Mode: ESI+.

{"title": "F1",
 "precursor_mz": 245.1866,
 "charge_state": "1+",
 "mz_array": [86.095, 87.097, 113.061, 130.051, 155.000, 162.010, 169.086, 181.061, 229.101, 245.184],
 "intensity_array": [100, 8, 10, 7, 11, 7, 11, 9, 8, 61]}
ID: Ion C12H25N2O3+, likely [M+H]+ of C12H24N2O3; structure open. Likely class: Carboxylic acids and derivatives. Retention 2.1 min.
Annotated peaks: 245.184 C12H25N2O3+ precursor | 86.095 C5H12N+ loss of C7H13NO3
Structure candidates for C12H24N2O3 [M+H]+, most likely first: 0.12 Leucylleucine, CC(C)CC(N)C(=O)NC(CC(C)C)C(=O)O | 0.08 H-Leu-Ile-OH, CCC(C)C(NC(=O)C(N)CC(C)C)C(=O)O | 0.05 H-Ile-Leu-OH, CCC(C)C(N)C(=O)NC(CC(C)C)C(=O)O | 0.05 2-(2-aminohexanoylamino)-4-methylpentanoic acid, CCCCC(N)C(=O)NC(CC(C)C)C(=O)O | 0.03 Isoleucylisoleucine, CCC(C)C(N)C(=O)NC(C(=O)O)C(C)CC | 0.67 other

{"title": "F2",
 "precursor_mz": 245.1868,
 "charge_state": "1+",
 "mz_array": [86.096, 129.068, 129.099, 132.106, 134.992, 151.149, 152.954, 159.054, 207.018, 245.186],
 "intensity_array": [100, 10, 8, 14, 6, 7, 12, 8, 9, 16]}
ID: Ion C12H25N2O3+, likely [M+H]+ of C12H24N2O3; structure open. Likely class: Carboxylic acids and derivatives. Retention 2.3 min.
Annotated peaks: 245.186 C12H25N2O3+ precursor | 151.149 C11H19+ loss of CH6N2O3 | 86.096 C5H12N+ loss of C7H13NO3
Structure candidates for C12H24N2O3 [M+H]+, most likely first: 0.29 Leucylleucine, CC(C)CC(N)C(=O)NC(CC(C)C)C(=O)O | 0.05 H-Leu-Ile-OH, CCC(C)C(NC(=O)C(N)CC(C)C)C(=O)O | 0.03 H-Ile-Leu-OH, CCC(C)C(N)C(=O)NC(CC(C)C)C(=O)O | 0.63 other

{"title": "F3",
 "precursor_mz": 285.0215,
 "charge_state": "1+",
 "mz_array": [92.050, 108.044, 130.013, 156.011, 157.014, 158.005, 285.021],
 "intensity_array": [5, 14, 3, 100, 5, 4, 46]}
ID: Best structure, with high confidence: Sulfachloropyridazine, Nc1ccc(S(=O)(=O)Nc2ccc(Cl)nn2)cc1 (C10H9ClN4O2S, [M+H]+). Likely class: Benzene and substituted derivatives. Retention 2.5 min.
Annotated peaks: 285.021 C10H10ClN4O2S+ precursor | 156.011 C6H6NO2S+ from *S(=O)(=O)c1ccc(N)cc1 | 108.044 C6H6NO+ loss of C4H4ClN3OS | 92.050 C6H6N+ from *c1ccc(N)cc1
Structure candidates for C10H9ClN4O2S [M+H]+, most likely first: 0.90 Sulfachloropyridazine, Nc1ccc(S(=O)(=O)Nc2ccc(Cl)nn2)cc1 | 0.04 Sulfaclozine, Nc1ccc(S(=O)(=O)Nc2cncc(Cl)n2)cc1 | 0.06 other

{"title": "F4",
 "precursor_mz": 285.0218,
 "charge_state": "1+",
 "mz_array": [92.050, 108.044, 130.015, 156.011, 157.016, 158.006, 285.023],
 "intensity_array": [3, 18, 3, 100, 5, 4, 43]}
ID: C10H9ClN4O2S, seen as [M+H]+. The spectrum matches Sulfachloropyridazine, Nc1ccc(S(=O)(=O)Nc2ccc(Cl)nn2)cc1 (MSI level 2). Ambiguous: Sulfaclozine (Nc1ccc(S(=O)(=O)Nc2cncc(Cl)n2)cc1) fits too. (Benzene and substituted derivatives). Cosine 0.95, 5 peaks. Retention 2.5 min.
Annotated peaks: 285.023 C10H10ClN4O2S+ precursor | 156.011 C6H6NO2S+ loss of C4H4ClN3 | 108.044 C6H6NO+ loss of C4H4ClN3OS | 92.050 C6H6N+ loss of C4H4ClN3O2S

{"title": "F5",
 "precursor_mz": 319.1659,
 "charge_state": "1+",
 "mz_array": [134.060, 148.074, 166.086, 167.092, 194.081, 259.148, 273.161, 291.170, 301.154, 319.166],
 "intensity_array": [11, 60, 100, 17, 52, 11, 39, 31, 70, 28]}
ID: Ion C17H23N2O4+, likely [M+H]+ of C17H22N2O4; structure open. Retention 2.8 min.
Annotated peaks: 319.166 C17H23N2O4+ precursor | 301.154 C17H21N2O3+ loss of H2O | 291.170 C16H23N2O3+ loss of CO | 273.161 C16H21N2O2+ loss of CH2O2 | 194.081 C10H12NO3+ loss of C7H11NO | 166.086 C9H12NO2+ loss of C8H11NO2 | 134.060 C8H8NO+ loss of C9H15NO3

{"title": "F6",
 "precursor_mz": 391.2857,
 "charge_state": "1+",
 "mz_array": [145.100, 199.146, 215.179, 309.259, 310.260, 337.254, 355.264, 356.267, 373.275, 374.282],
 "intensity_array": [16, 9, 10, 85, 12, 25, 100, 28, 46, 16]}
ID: Level 2: 12-Ketolithocholic acid | C24H38O4 | [M+H]+ | CC(CCC(=O)O)C1CCC2C3CCC4CC(O)CCC4(C)C3CC(=O)C12C Isomers are not excluded. Belongs to Steroids and steroid derivatives. Retention 3.9 min.
Annotated peaks: 374.282 C24H38O3+• | 373.275 C24H37O3+ loss of H2O | 355.264 C24H35O2+ loss of 2 H2O | 337.254 C24H33O+ loss of 3 H2O | 309.259 C23H33+ loss of CH6O4 | 215.179 C16H23+ loss of C8H16O4 | 145.100 C11H13+

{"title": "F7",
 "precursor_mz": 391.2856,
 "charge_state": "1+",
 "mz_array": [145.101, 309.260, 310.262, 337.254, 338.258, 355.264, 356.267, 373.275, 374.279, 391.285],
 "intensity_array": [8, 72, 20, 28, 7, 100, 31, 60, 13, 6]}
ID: Putatively 12-Ketolithocholic acid (C24H38O4, [M+H]+): CC(CCC(=O)O)C1CCC2C3CCC4CC(O)CCC4(C)C3CC(=O)C12C. Belongs to Lipids and lipid-like molecules / Steroids and steroid derivatives. Retention 3.9 min.
Annotated peaks: 391.285 C24H39O4+ precursor | 373.275 C24H37O3+ loss of H2O | 355.264 C24H35O2+ loss of 2 H2O | 337.254 C24H33O+ loss of 3 H2O | 145.101 C11H13+

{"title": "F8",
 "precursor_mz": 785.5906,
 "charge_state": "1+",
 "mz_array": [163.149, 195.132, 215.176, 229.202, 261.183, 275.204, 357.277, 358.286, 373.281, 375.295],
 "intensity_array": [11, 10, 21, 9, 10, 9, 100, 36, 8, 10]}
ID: Composition C48H81O8+; not identified further. Retention 4.2 min.
Annotated peaks: 358.286 C24H38O2+• | 357.277 C24H37O2+ | 261.183 C17H25O2+ | 163.149 C12H19+

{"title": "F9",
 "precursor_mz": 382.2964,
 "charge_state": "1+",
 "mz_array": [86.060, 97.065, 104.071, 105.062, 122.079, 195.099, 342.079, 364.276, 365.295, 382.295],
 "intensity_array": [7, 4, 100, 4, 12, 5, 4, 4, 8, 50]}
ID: Composition C22H40NO4+; not identified further. Retention 4.2 min.
Annotated peaks: 382.295 C22H40NO4+ precursor | 104.071 C4H10NO2+ | 86.060 C4H8NO+

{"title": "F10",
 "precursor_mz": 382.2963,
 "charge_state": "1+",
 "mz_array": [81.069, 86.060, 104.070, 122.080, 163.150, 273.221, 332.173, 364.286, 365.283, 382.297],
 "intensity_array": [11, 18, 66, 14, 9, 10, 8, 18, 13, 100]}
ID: Composition C22H40NO4+; not identified further. Retention 4.3 min.
Annotated peaks: 382.297 C22H40NO4+ precursor | 364.286 C22H38NO3+ loss of H2O | 273.221 C19H29O+ loss of C3H11NO3 | 104.070 C4H10NO2+ | 86.060 C4H8NO+ | 81.069 C6H9+

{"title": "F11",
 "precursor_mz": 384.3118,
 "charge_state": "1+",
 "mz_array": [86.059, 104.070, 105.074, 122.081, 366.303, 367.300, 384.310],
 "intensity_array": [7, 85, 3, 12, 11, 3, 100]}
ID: Composition C22H42NO4+; not identified further. Likely class: Fatty Acyls. Retention 4.6 min.
Annotated peaks: 384.310 C22H42NO4+ precursor | 122.081 C4H12NO3+ | 104.070 C4H10NO2+ | 86.059 C4H8NO+

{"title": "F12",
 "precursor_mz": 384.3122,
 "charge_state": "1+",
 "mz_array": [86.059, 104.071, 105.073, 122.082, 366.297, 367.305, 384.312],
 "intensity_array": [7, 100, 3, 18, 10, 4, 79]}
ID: Composition C22H42NO4+; not identified further. Likely class: Fatty Acyls. Retention 4.6 min.
Annotated peaks: 384.312 C22H42NO4+ precursor | 122.082 C4H12NO3+ | 104.071 C4H10NO2+ | 86.059 C4H8NO+

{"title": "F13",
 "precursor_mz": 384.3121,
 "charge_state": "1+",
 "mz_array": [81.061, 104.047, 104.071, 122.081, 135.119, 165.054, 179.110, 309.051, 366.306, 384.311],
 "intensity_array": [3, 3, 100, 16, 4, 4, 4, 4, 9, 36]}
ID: Composition C22H42NO4+; not identified further. Likely class: Fatty Acyls. Retention 4.6 min.
Annotated peaks: 384.311 C22H42NO4+ precursor | 122.081 C4H12NO3+ | 104.071 C4H10NO2+

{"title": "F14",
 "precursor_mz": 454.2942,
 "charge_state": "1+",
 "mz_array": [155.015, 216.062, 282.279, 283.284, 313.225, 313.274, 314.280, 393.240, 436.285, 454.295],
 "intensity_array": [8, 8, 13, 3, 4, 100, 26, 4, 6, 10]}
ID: Lipid: LPE 16:0 (C21H44NO7P, [M+H]+). Retention 4.7 min.
Annotated peaks: 454.295 C21H45NO7P+ precursor | 436.285 C21H43NO6P+ loss of H2O | 393.240 C19H38O6P+ loss of C2H7NO | 313.274 C19H37O3+ loss of C2H8NO4P | 282.279 C18H36NO+ loss of C3H9O6P | 216.062 C5H15NO6P+

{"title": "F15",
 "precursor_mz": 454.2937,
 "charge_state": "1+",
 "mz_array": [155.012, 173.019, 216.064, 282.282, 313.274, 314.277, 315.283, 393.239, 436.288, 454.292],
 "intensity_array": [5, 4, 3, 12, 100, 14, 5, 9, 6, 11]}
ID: [M+H]+ of LPE 16:0, C21H44NO7P (rule-based lipid annotation). The spectrum gives chain length, not branching or attachment site. Retention 4.7 min.
Annotated peaks: 393.239 C19H38O6P+ loss of C2H7NO | 313.274 C19H37O3+ loss of C2H8NO4P

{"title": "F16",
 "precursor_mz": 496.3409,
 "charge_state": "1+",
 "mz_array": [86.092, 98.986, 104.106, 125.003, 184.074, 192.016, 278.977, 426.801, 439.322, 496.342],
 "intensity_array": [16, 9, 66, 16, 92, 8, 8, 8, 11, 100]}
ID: Lipid: LPC 16:0 (C24H50NO7P, [M+H]+). Branching and the place of the chain on the backbone are not determined. Retention 4.8 min.
Annotated peaks: 496.342 C24H51NO7P+ precursor | 104.106 C5H14NO+

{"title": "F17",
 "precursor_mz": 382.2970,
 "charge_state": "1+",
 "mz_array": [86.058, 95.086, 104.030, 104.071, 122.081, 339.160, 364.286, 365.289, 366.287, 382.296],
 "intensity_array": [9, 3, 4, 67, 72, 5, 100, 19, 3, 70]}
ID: Composition C22H40NO4+; not identified further. Likely class: Fatty Acyls. Retention 4.9 min.
Annotated peaks: 382.296 C22H40NO4+ precursor | 364.286 C22H38NO3+ loss of H2O | 122.081 C4H12NO3+ | 104.071 C4H10NO2+

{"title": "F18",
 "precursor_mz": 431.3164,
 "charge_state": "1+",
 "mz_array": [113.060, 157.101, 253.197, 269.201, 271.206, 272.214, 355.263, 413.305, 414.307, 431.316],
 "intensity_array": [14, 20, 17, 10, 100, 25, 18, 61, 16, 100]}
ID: Ion C27H43O4+, likely [M+H]+ of C27H42O4; structure open. Likely class: Steroids and steroid derivatives. Retention 4.9 min.
Annotated peaks: 431.316 C27H43O4+ precursor | 413.305 C27H41O3+ loss of H2O | 355.263 C24H35O2+ loss of C3H8O2 | 272.214 C19H28O+• | 271.206 C19H27O+ loss of C8H16O3 | 157.101 C12H13+ | 113.060 C6H9O2+
Structure candidates for C27H42O4 [M+H]+, most likely first: 0.15 CC1C2C(CC3C4CCC5CC(O)CCC5(C)C4C=CC32C)OC12CCC(C)(O)CO2 | 0.07 Nuatigenin, CC1C2C(CC3C4CC=C5CC(O)CCC5(C)C4CCC32C)OC12CCC(C)(CO)O2 | 0.04 CC(C=O)CCC1(O)OC2CC3C4CC=C5CC(O)CCC5(C)C4CCC3(C)C2C1C | 0.74 other

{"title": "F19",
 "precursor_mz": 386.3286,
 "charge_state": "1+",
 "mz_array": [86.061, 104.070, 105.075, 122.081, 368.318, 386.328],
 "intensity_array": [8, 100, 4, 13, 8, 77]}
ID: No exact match. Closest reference: FA 18:1 amide of gamma-aminobutyric acid ([M+H]+ 368.3159), shifted by +18.0106 (+H2O). That gives C22H44NO4+. The link is tentative. Retention 5.0 min.
Annotated peaks: 386.328 C22H44NO4+ precursor | 368.318 C22H42NO3+ loss of H2O | 122.081 C4H12NO3+ | 104.070 C4H10NO2+ | 86.061 C4H8NO+

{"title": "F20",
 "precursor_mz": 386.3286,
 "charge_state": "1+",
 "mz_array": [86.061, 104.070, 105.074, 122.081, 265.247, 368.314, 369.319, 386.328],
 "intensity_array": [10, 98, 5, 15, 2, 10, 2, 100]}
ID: Composition C22H44NO4+; not identified further. Likely class: Fatty Acyls. Retention 5.0 min.
Annotated peaks: 386.328 C22H44NO4+ precursor | 368.314 C22H42NO3+ loss of H2O | 122.081 C4H12NO3+ | 104.070 C4H10NO2+ | 86.061 C4H8NO+

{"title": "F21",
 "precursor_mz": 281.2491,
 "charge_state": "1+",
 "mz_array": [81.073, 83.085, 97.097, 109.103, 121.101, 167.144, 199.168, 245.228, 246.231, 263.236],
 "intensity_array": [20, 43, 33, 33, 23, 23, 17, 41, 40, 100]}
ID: Composition C18H33O2+; not identified further. Retention 5.0 min.
Annotated peaks: 263.236 C18H31O+ loss of H2O | 245.228 C18H29+ loss of 2 H2O | 167.144 C11H19O+ loss of C7H14O | 121.101 C9H13+ loss of C9H20O2 | 83.085 C6H11+ loss of C12H22O2

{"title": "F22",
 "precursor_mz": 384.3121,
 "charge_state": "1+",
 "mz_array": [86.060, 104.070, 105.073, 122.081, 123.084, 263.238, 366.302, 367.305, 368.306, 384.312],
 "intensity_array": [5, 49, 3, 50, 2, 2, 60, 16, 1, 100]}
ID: Composition C22H42NO4+; not identified further. Likely class: Fatty Acyls. Retention 5.3 min.
Annotated peaks: 384.312 C22H42NO4+ precursor | 366.302 C22H40NO3+ loss of H2O | 122.081 C4H12NO3+ | 104.070 C4H10NO2+ | 86.060 C4H8NO+

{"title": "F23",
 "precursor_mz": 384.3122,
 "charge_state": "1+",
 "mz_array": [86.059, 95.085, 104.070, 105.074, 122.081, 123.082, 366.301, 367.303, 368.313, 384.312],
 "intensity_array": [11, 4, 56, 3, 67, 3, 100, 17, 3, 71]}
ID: Composition C22H42NO4+; not identified further. Likely class: Fatty Acyls. Retention 5.3 min.
Annotated peaks: 384.312 C22H42NO4+ precursor | 366.301 C22H40NO3+ loss of H2O | 122.081 C4H12NO3+ | 104.070 C4H10NO2+ | 86.059 C4H8NO+

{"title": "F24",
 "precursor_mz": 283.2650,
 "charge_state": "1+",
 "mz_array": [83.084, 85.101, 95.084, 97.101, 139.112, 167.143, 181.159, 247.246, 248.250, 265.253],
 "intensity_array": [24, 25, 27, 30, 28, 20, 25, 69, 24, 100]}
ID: Composition C18H35O2+; not identified further. Retention 5.4 min.
Annotated peaks: 265.253 C18H33O+ loss of H2O | 181.159 C12H21O+ loss of C6H14O | 167.143 C11H19O+ loss of C7H16O | 139.112 C9H15O+ loss of C9H20O | 97.101 C7H13+ loss of C11H22O2 | 85.101 C6H13+ loss of C12H22O2

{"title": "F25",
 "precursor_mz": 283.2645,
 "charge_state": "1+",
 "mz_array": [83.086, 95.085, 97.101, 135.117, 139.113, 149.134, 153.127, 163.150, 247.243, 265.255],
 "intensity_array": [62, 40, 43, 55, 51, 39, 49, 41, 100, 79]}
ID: Composition C18H35O2+; not identified further. Retention 5.4 min.
Annotated peaks: 247.243 C18H31+ loss of 2 H2O | 153.127 C10H17O+ loss of C8H18O | 139.113 C9H15O+ loss of C9H20O | 135.117 C10H15+ loss of C8H20O2 | 97.101 C7H13+ loss of C11H22O2 | 95.085 C7H11+ loss of C11H24O2 | 83.086 C6H11+

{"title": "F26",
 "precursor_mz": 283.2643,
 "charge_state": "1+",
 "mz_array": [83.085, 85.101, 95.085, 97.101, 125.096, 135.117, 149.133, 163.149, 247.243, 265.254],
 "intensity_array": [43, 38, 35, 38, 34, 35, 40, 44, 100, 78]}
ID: Composition C18H35O2+; not identified further. Retention 5.4 min.
Annotated peaks: 265.254 C18H33O+ loss of H2O | 247.243 C18H31+ loss of 2 H2O | 149.133 C11H17+ loss of C7H18O2 | 135.117 C10H15+ loss of C8H20O2 | 125.096 C8H13O+ loss of C10H22O | 97.101 C7H13+ loss of C11H22O2 | 95.085 C7H11+ loss of C11H24O2 | 85.101 C6H13+ loss of C12H22O2 | 83.085 C6H11+

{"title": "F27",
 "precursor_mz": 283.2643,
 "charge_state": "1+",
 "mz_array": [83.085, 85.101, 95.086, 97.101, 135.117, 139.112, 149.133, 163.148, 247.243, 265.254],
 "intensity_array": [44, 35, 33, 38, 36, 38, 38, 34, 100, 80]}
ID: Composition C18H35O2+; not identified further. Retention 5.4 min.
Annotated peaks: 247.243 C18H31+ loss of 2 H2O | 149.133 C11H17+ loss of C7H18O2 | 139.112 C9H15O+ loss of C9H20O | 135.117 C10H15+ loss of C8H20O2 | 97.101 C7H13+ loss of C11H22O2 | 95.086 C7H11+ loss of C11H24O2 | 85.101 C6H13+ loss of C12H22O2 | 83.085 C6H11+

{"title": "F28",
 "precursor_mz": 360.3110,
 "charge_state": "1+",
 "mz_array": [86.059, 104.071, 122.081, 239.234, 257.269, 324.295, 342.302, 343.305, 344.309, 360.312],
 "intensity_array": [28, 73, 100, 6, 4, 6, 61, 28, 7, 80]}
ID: Ion C20H42NO4+, likely [M+H]+ of C20H41NO4; structure open. Likely class: Fatty Acyls. Retention 5.6 min.
Annotated peaks: 360.312 C20H42NO4+ precursor | 342.302 C20H40NO3+ loss of H2O | 122.081 C4H12NO3+ | 104.071 C4H10NO2+ | 86.059 C4H8NO+
Structure candidates for C20H41NO4 [M+H]+, most likely first: 0.43 [2-amino-3-hydroxy-2-(hydroxymethyl)propyl] hexadecanoate, CCCCCCCCCCCCCCCC(=O)OCC(N)(CO)CO | 0.27 [bis(2-hydroxyethyl)amino] hexadecanoate, CCCCCCCCCCCCCCCC(=O)ON(CCO)CCO | 0.30 other

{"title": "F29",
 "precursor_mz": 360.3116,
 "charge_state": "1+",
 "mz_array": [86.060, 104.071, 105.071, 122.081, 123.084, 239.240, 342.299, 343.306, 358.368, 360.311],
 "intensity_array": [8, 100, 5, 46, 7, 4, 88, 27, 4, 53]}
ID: Ion C20H42NO4+, likely [M+H]+ of C20H41NO4; structure open. Likely class: Fatty Acyls. Retention 5.6 min.
Annotated peaks: 360.311 C20H42NO4+ precursor | 342.299 C20H40NO3+ loss of H2O | 122.081 C4H12NO3+ | 104.071 C4H10NO2+ | 86.060 C4H8NO+
Structure candidates for C20H41NO4 [M+H]+, most likely first: 0.43 [2-amino-3-hydroxy-2-(hydroxymethyl)propyl] hexadecanoate, CCCCCCCCCCCCCCCC(=O)OCC(N)(CO)CO | 0.27 [bis(2-hydroxyethyl)amino] hexadecanoate, CCCCCCCCCCCCCCCC(=O)ON(CCO)CCO | 0.30 other

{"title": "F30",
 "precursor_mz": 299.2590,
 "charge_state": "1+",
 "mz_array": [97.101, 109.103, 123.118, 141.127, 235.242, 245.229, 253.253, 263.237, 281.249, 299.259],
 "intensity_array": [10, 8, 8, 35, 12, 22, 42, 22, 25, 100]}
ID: Composition C18H35O3+; not identified further. Likely class: Fatty Acyls. Retention 5.7 min.
Annotated peaks: 299.259 C18H35O3+ precursor | 281.249 C18H33O2+ loss of H2O | 263.237 C18H31O+ loss of 2 H2O | 253.253 C17H33O+ loss of CH2O2 | 235.242 C17H31+ loss of CH2O2 + H2O | 141.127 C9H17O+ loss of C9H18O2 | 97.101 C7H13+

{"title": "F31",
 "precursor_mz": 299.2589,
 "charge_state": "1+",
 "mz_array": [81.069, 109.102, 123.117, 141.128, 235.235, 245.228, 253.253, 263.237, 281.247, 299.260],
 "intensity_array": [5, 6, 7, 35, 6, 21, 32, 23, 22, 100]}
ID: Composition C18H35O3+; not identified further. Retention 5.7 min.
Annotated peaks: 299.260 C18H35O3+ precursor | 281.247 C18H33O2+ loss of H2O | 263.237 C18H31O+ loss of 2 H2O | 253.253 C17H33O+ loss of CH2O2 | 245.228 C18H29+ loss of 3 H2O | 141.128 C9H17O+ loss of C9H18O2 | 123.117 C9H15+ loss of C9H20O3 | 109.102 C8H13+ loss of C10H22O3 | 81.069 C6H9+

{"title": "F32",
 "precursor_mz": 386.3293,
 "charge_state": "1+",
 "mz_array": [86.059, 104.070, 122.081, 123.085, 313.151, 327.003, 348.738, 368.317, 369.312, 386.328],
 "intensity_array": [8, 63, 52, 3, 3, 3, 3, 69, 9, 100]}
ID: Composition C22H44NO4+; not identified further. Likely class: Fatty Acyls. Retention 5.8 min.
Annotated peaks: 368.317 C22H42NO3+ loss of H2O | 122.081 C4H12NO3+ | 104.070 C4H10NO2+ | 86.059 C4H8NO+

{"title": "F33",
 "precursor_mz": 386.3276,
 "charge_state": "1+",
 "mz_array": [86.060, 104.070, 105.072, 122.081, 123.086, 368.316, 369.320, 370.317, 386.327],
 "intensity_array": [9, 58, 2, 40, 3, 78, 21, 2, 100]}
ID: Composition C22H44NO4+; not identified further. Likely class: Fatty Acyls. Retention 5.8 min.
Annotated peaks: 386.327 C22H44NO4+ precursor | 368.316 C22H42NO3+ loss of H2O | 122.081 C4H12NO3+ | 104.070 C4H10NO2+ | 86.060 C4H8NO+

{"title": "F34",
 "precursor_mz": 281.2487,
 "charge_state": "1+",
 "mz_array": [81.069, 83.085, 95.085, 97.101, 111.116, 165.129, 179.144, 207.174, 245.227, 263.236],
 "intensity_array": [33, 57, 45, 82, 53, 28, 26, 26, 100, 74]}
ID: Ion C18H33O2+, likely [M+H]+ of C18H32O2; structure open. Likely class: Fatty Acyls. Retention 6.4 min.
Annotated peaks: 263.236 C18H31O+ loss of H2O | 245.227 C18H29+ loss of 2 H2O | 207.174 C14H23O+ loss of C4H10O | 179.144 C12H19O+ loss of C6H14O | 111.116 C8H15+ loss of C10H18O2 | 97.101 C7H13+ loss of C11H20O2 | 95.085 C7H11+ loss of C11H22O2 | 83.085 C6H11+ loss of C12H22O2 | 81.069 C6H9+

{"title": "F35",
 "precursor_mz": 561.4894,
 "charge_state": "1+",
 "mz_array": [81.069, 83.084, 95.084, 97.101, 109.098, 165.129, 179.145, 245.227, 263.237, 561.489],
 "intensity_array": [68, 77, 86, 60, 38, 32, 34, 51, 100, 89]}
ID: Composition C36H65O4+; not identified further. Retention 6.4 min.
Annotated peaks: 561.489 C36H65O4+ precursor | 263.237 C18H31O+ | 245.227 C18H29+ | 97.101 C7H13+ | 95.084 C7H11+ | 81.069 C6H9+

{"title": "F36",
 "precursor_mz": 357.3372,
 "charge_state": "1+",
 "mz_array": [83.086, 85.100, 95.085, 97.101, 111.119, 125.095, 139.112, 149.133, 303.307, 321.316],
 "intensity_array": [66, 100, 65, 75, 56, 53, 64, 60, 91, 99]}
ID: Ion C22H45O3+, likely [M+H]+ of C22H44O3; structure open. Likely class: Fatty Acyls. Retention 6.8 min.
Annotated peaks: 321.316 C22H41O+ loss of 2 H2O | 149.133 C11H17+ | 139.112 C9H15O+ | 125.095 C8H13O+ | 97.101 C7H13+ | 95.085 C7H11+ | 85.100 C6H13+ | 83.086 C6H11+
Structure candidates for C22H44O3 [M+H]+, most likely first: 0.31 22-hydroxydocosanoate, O=C(O)CCCCCCCCCCCCCCCCCCCCCO | 0.03 9-hydroxydocosanoic acid, CCCCCCCCCCCCCC(O)CCCCCCCC(=O)O | 0.66 other

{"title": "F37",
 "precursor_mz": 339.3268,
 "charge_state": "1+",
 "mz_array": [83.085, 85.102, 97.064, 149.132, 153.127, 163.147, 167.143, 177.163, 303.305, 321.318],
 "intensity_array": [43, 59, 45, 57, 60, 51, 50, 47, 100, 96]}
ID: Composition C22H43O2+; not identified further. Likely class: Fatty Acyls. Retention 6.9 min.
Annotated peaks: 303.305 C22H39+ loss of 2 H2O | 177.163 C13H21+ loss of C9H22O2 | 167.143 C11H19O+ loss of C11H24O | 163.147 C12H19+ loss of C10H24O2 | 153.127 C10H17O+ loss of C12H26O | 149.132 C11H17+ loss of C11H26O2 | 97.064 C6H9O+ | 85.102 C6H13+ | 83.085 C6H11+

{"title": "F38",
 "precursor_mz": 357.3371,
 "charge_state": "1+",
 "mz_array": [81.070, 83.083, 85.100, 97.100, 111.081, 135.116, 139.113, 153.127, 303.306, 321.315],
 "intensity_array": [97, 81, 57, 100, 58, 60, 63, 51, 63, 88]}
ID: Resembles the [M+H]+ spectrum of 16-hydroxypalmitic acid (O=C(O)CCCCCCCCCCCCCCCO, m/z 273.2424); the precursor differs by +C6H12. That gives C22H44O3 ([M+H]+). The link is tentative. Retention 6.9 min.
Annotated peaks: 321.315 C22H41O+ loss of 2 H2O | 303.306 C22H39+ loss of 3 H2O | 153.127 C10H17O+ | 139.113 C9H15O+ | 135.116 C10H15+ | 111.081 C7H11O+ | 97.100 C7H13+ | 85.100 C6H13+ | 81.070 C6H9+
